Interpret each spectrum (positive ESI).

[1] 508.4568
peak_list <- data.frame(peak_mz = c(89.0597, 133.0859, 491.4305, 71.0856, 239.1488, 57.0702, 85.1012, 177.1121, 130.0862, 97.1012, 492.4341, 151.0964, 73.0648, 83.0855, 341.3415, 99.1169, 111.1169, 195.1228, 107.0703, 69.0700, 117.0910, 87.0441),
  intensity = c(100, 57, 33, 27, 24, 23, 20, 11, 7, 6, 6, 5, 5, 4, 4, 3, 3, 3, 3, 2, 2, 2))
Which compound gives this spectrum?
Likely formula C28H58O6 ([M+NH4]+, ion C28H62NO6+). Class: Organooxygen compounds. Estimated probability 0.91. Observed at 566 s.
Annotated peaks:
- m/z 57.0702 C4H9+
- m/z 71.0856 C5H11+
- m/z 73.0648 C4H9O+
- m/z 83.0855 C6H11+
- m/z 85.1012 C6H13+
- m/z 97.1012 C7H13+
- m/z 151.0964 C6H15O4+
- m/z 239.1488 C10H23O6+
- m/z 491.4305 C28H59O6+
Possible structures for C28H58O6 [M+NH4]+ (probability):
- 49% 2-[2-[2-[2-(2-octadecoxyethoxy)ethoxy]ethoxy]ethoxy]ethanol, CCCCCCCCCCCCCCCCCCOCCOCCOCCOCCOCCO
- 51% something else

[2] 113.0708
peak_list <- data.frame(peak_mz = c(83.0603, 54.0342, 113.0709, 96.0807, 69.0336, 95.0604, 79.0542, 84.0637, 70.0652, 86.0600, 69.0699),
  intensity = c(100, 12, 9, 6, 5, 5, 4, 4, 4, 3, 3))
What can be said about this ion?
Likely formula C5H8N2O ([M+H]+, ion C5H9N2O+). Estimated probability 0.92. Observed at 588 s.
Annotated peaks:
- m/z 54.0342 C3H4N+
- m/z 69.0336 C4H5O+
- m/z 83.0603 C4H7N2+
- m/z 95.0604 C5H7N2+
- m/z 113.0709 C5H9N2O+ precursor
Possible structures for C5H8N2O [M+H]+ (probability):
- 28% 2H-pyrimidin-1-ylmethanol, OCN1C=CC=NC1
- 72% something else

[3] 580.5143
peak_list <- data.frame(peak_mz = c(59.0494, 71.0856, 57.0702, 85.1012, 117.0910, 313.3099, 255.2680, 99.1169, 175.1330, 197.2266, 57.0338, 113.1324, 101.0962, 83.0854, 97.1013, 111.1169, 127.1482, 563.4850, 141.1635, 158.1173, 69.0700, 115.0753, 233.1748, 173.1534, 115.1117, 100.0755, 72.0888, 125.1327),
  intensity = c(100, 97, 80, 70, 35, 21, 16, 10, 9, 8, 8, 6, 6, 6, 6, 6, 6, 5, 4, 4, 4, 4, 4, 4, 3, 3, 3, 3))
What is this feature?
Likely formula C32H66O7 ([M+NH4]+, ion C32H70NO7+). Class: Organooxygen compounds. Estimated probability 0.95. Observed at 592 s.
Annotated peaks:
- m/z 57.0338 C3H5O+
- m/z 57.0702 C4H9+
- m/z 59.0494 C3H7O+
- m/z 69.0700 C5H9+
- m/z 71.0856 C5H11+
- m/z 83.0854 C6H11+
- m/z 85.1012 C6H13+
- m/z 97.1013 C7H13+
- m/z 99.1169 C7H15+
- m/z 101.0962 C6H13O+
- m/z 111.1169 C8H15+
- m/z 113.1324 C8H17+
- m/z 115.0753 C6H11O2+
- m/z 117.0910 C6H13O2+
- m/z 127.1482 C9H19+
- m/z 141.1635 C10H21+
- m/z 158.1173 C8H16NO2+
- m/z 175.1330 C9H19O3+
- m/z 197.2266 C14H29+
- m/z 233.1748 C12H25O4+
- m/z 255.2680 C17H35O+
- m/z 313.3099 C20H41O2+
Possible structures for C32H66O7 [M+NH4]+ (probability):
- 20% CCCCCCCCCCCCCCOCC(C)OCC(C)OCC(C)OCC(C)OCC(C)OCC(C)O (in silico)
- 80% something else

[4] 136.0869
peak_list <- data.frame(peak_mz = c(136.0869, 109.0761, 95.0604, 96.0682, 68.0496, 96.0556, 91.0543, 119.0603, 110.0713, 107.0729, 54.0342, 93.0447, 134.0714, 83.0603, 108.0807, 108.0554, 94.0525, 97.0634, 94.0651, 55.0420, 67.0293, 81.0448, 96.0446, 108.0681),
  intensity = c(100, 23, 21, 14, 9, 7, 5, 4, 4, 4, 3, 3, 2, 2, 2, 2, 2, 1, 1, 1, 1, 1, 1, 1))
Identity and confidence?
Ion formula C7H10N3+; adduct and structure open. Estimated probability 1.00. Observed at 589 s.
Annotated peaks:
- m/z 54.0342 C3H4N+
- m/z 67.0293 C3H3N2+
- m/z 68.0496 C4H6N+
- m/z 81.0448 C4H5N2+
- m/z 83.0603 C4H7N2+
- m/z 93.0447 C5H5N2+
- m/z 94.0651 C6H8N+
- m/z 95.0604 C5H7N2+
- m/z 96.0556 C4H6N3+
- m/z 108.0554 C5H6N3+
- m/z 109.0761 C6H9N2+
- m/z 110.0713 C5H8N3+
- m/z 119.0603 C7H7N2+
- m/z 136.0869 C7H10N3+ precursor

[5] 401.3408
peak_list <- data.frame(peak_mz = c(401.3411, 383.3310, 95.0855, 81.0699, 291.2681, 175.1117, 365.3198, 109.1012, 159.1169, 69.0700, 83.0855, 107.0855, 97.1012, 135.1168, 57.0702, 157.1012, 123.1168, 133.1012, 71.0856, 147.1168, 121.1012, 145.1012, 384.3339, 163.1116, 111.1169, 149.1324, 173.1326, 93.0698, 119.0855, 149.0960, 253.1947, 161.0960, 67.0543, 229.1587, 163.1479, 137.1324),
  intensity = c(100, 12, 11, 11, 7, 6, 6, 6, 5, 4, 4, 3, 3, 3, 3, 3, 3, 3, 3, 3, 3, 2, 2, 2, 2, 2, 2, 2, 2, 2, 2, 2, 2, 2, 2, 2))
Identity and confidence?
Likely formula C27H44O2 ([M+H]+, ion C27H45O2+). Class: Steroids and steroid derivatives. Estimated probability 0.91. Observed at 536 s.
Annotated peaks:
- m/z 57.0702 C4H9+
- m/z 67.0543 C5H7+
- m/z 69.0700 C5H9+
- m/z 71.0856 C5H11+
- m/z 81.0699 C6H9+
- m/z 83.0855 C6H11+
- m/z 93.0698 C7H9+
- m/z 95.0855 C7H11+
- m/z 97.1012 C7H13+
- m/z 107.0855 C8H11+
- m/z 109.1012 C8H13+
- m/z 111.1169 C8H15+
- m/z 119.0855 C9H11+
- m/z 121.1012 C9H13+
- m/z 123.1168 C9H15+
- m/z 133.1012 C10H13+
- m/z 135.1168 C10H15+
- m/z 137.1324 C10H17+
- m/z 145.1012 C11H13+
- m/z 147.1168 C11H15+
- m/z 149.0960 C10H13O+
- m/z 149.1324 C11H17+
- m/z 157.1012 C12H13+
- m/z 159.1169 C12H15+
- m/z 161.0960 C11H13O+
- m/z 163.1116 C11H15O+
- m/z 163.1479 C12H19+
- m/z 173.1326 C13H17+
- m/z 175.1117 C12H15O+
- m/z 229.1587 C16H21O+
- m/z 291.2681 C20H35O+
- m/z 365.3198 C27H41+
- m/z 383.3310 C27H43O+
- m/z 401.3411 C27H45O2+ precursor
Possible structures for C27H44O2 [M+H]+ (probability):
- 38% 7-Oxocholesterol, CC(C)CCCC(C)C1CCC2C3C(=O)C=C4CC(O)CCC4(C)C3CCC12C
- 4% CC(C)CCCC(C)C1CCC2C3C(=O)C=C4CCCC(O)C4(C)C3CCC12C
- 4% alfacalcidol, C=C1C(=CC=C2CCCC3(C)C2CCC3C(C)CCCC(C)C)CC(O)CC1O
- 3% CC(C)CCCC(C)C1CCC2C3C(C=O)=C4CC(O)CCC4(C)C3CCC12C
- 51% something else

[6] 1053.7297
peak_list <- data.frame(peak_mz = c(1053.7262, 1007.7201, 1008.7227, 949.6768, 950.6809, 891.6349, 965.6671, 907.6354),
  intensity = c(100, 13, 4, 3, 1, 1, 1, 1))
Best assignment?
No confident match or formula. Observed at 566 s.

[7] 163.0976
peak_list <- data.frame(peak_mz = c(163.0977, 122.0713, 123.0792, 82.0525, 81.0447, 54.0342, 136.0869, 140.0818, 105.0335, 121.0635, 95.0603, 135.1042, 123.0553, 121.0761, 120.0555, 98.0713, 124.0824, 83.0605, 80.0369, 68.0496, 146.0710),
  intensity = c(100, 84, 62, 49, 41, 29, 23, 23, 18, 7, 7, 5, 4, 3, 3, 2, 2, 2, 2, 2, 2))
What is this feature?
Ion formula C8H11N4+; adduct and structure open. Estimated probability 1.00. Observed at 595 s.
Annotated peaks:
- m/z 54.0342 C3H4N+
- m/z 81.0447 C4H5N2+
- m/z 95.0603 C5H7N2+
- m/z 122.0713 C6H8N3+
- m/z 123.0792 C6H9N3+•
- m/z 136.0869 C7H10N3+
- m/z 163.0977 C8H11N4+ precursor

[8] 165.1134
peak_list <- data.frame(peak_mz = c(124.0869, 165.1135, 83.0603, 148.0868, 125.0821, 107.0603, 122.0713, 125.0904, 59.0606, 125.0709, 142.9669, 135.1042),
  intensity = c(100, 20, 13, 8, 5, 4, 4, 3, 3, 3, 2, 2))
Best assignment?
Ion formula C8H13N4+; adduct and structure open. Estimated probability 1.00. Observed at 575 s.
Annotated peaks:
- m/z 83.0603 C4H7N2+
- m/z 124.0869 C6H10N3+
- m/z 125.0821 C5H9N4+
- m/z 148.0868 C8H10N3+
- m/z 165.1135 C8H13N4+ precursor

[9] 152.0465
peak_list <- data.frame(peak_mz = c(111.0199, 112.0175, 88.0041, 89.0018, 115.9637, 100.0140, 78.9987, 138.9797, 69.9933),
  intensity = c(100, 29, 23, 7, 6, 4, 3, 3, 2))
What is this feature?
No confident match or formula. Observed at 559 s.

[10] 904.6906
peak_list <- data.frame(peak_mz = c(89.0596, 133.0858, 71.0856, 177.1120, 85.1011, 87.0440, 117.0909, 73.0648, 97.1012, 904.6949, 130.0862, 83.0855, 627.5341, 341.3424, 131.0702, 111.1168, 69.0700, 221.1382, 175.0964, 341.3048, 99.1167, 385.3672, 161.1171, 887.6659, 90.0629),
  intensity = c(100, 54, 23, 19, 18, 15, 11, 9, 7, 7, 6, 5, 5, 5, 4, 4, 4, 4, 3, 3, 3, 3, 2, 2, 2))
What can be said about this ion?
Likely formula C46H94O15 ([M+NH4]+, ion C46H98NO15+). Class: Organooxygen compounds. Estimated probability 0.93. Observed at 552 s.
Annotated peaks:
- m/z 71.0856 C5H11+
- m/z 73.0648 C4H9O+
- m/z 83.0855 C6H11+
- m/z 85.1011 C6H13+
- m/z 87.0440 C4H7O2+
- m/z 89.0596 C4H9O2+
- m/z 97.1012 C7H13+
- m/z 117.0909 C6H13O2+
- m/z 131.0702 C6H11O3+
- m/z 133.0858 C6H13O3+
- m/z 177.1120 C8H17O4+
- m/z 341.3424 C22H45O2+
- m/z 904.6949 C46H98NO15+ precursor
Possible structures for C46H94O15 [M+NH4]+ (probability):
- 49% CCCCCCCCCCCCCCCCCCOCCOCCOCCOCCOCCOCCOCCOCCOCCOCCOCCOCCOCCOCCO
- 51% something else

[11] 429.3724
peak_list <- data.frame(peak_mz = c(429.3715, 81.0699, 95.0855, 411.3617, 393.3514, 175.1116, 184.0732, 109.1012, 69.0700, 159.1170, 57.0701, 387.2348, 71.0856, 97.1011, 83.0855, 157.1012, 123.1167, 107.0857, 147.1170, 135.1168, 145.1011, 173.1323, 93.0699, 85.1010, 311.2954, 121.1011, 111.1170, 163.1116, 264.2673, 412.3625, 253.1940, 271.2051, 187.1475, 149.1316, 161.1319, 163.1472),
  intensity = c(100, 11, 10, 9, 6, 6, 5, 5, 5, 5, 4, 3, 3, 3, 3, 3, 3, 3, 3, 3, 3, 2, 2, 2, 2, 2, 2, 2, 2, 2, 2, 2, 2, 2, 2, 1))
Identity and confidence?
Level 4: C29H49O2+. Observed at 569 s.
Annotated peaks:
- m/z 57.0701 C4H9+
- m/z 69.0700 C5H9+
- m/z 71.0856 C5H11+
- m/z 81.0699 C6H9+
- m/z 83.0855 C6H11+
- m/z 85.1010 C6H13+
- m/z 93.0699 C7H9+
- m/z 95.0855 C7H11+
- m/z 97.1011 C7H13+
- m/z 107.0857 C8H11+
- m/z 109.1012 C8H13+
- m/z 111.1170 C8H15+
- m/z 121.1011 C9H13+
- m/z 123.1167 C9H15+
- m/z 135.1168 C10H15+
- m/z 145.1011 C11H13+
- m/z 147.1170 C11H15+
- m/z 149.1316 C11H17+
- m/z 157.1012 C12H13+
- m/z 159.1170 C12H15+
- m/z 161.1319 C12H17+
- m/z 163.1116 C11H15O+
- m/z 163.1472 C12H19+
- m/z 173.1323 C13H17+
- m/z 175.1116 C12H15O+
- m/z 187.1475 C14H19+
- m/z 271.2051 C19H27O+
- m/z 311.2954 C20H39O2+
- m/z 393.3514 C29H45+
- m/z 411.3617 C29H47O+
- m/z 429.3715 C29H49O2+ precursor

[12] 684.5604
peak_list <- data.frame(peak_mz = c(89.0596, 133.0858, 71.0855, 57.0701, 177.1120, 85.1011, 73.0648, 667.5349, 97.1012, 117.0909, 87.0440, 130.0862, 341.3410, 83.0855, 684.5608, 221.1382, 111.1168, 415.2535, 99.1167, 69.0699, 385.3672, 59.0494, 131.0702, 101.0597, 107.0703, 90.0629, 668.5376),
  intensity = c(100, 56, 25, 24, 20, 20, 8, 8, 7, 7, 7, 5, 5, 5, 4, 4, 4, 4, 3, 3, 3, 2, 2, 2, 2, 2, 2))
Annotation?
Ion formula C36H78NO10+; adduct and structure open. Class: Organooxygen compounds. Estimated probability 0.99. Observed at 560 s.
Annotated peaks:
- m/z 57.0701 C4H9+
- m/z 71.0855 C5H11+
- m/z 73.0648 C4H9O+
- m/z 83.0855 C6H11+
- m/z 85.1011 C6H13+
- m/z 87.0440 C4H7O2+
- m/z 97.1012 C7H13+
- m/z 111.1168 C8H15+
- m/z 117.0909 C6H13O2+
- m/z 341.3410 C22H45O2+
- m/z 667.5349 C36H75O10+
- m/z 684.5608 C36H78NO10+ precursor

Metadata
Source given for the study: built environment
Acquired on: Q Exactive
Study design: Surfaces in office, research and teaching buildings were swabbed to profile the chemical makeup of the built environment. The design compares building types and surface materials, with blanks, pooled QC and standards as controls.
Sample: extract: 50% ethanol; method: C18 positive ESI Q Exactive Plus; material: metal surface swab; setting: teaching building; surface location: building_door_handle
Study: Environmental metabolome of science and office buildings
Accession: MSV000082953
